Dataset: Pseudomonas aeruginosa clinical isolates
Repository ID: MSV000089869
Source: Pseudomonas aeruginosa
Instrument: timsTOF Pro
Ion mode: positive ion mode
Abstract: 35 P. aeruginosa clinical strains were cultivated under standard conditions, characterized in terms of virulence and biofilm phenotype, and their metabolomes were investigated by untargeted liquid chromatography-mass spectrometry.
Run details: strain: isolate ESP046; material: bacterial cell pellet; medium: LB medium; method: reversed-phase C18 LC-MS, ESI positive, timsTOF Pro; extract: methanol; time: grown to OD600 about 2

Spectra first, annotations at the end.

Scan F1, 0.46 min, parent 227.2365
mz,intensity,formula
55.054,340,C4H7+
57.070,316,C4H9+
60.985,63,
67.054,68,C5H7+
69.069,999,C5H9+
71.092,74,
83.085,420,C6H11+
84.087,43,
84.961,61,
85.102,43,C6H13+
95.083,97,
97.102,232,C7H13+
104.987,50,
105.934,79,
117.935,79,
123.080,126,
128.951,59,
129.950,54,
138.963,65,
143.142,50,C9H19O+ loss of C6H12
144.922,45,
145.926,83,
157.971,47,
166.959,160,
170.918,47,
180.955,68,
185.967,74,
186.957,65,
186.970,56,
198.070,63,
212.058,97,
Scan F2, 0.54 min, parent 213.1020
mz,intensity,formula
58.970,66,
68.057,66,
70.063,106,
80.057,51,
81.976,119,
84.960,51,
115.052,93,
117.059,57,
119.068,63,
132.954,102,
139.111,68,
144.069,78,C9H8N2+•
144.081,119,C10H10N+ loss of C3H3NO
150.967,68,
169.076,440,C11H9N2+ loss of C2H4O
170.084,436,C11H10N2+•
171.090,49,
198.079,174,C12H10N2O+•
213.103,999,precursor
Scan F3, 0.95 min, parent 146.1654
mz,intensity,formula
58.065,181,C3H8N+ loss of C4H12N2
72.081,999,C4H10N+ from *CCCCN
75.092,53,C3H11N2+ loss of C4H9N
78.983,32,
84.082,127,
85.942,35,
88.078,63,
102.957,65,
104.994,32,
110.976,37,
112.112,258,
113.116,74,
128.938,34,
129.048,41,
129.138,86,C7H17N2+ loss of NH3
130.042,32,
146.164,42,precursor
Scan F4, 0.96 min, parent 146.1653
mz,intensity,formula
55.054,32,C4H7+ loss of C3H13N3
58.065,49,C3H8N+ loss of C4H12N2
72.080,999,C4H10N+ from *CCCCN
73.085,37,
75.090,46,
84.080,155,
104.052,32,
112.112,165,
Scan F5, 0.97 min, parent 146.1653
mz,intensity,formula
58.064,38,
72.080,999,C4H10N+ from *CCCCN
73.084,36,
75.090,51,
84.080,191,
112.112,126,
146.165,43,precursor

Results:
F1 (227.2365): The ion is C15H31O+. Confidence 1.00.
F2 (213.1020): C13H13N2O+; most likely C13H12N2O as [M+H]+. No structure assigned. Confidence 0.95.
Chance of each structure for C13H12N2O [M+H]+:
- Harmine, COc1ccc2c(c1)[nH]c1c(C)nccc12, p=0.39
- 6-Methoxyharman, COc1ccc2[nH]c3c(C)nccc3c2c1, p=0.12
- 7-methoxy-1-methyl-2H-pyrido[3,4-b]indole, COc1ccc2c3cc[nH]c(C)c-3nc2c1, p=0.04
- not listed, p=0.45
F3 (146.1654): Level 2: spermidine | C7H19N3 | [M+H]+ | NCCCCNCCCN
F4 (146.1653): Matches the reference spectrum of spermidine. Formula C7H19N3, ion [M+H]+, structure NCCCCNCCCN.
F5 (146.1653): Neutral formula C7H19N3 ([M+H]+); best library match spermidine, SMILES C(N)CCNCCCCN.
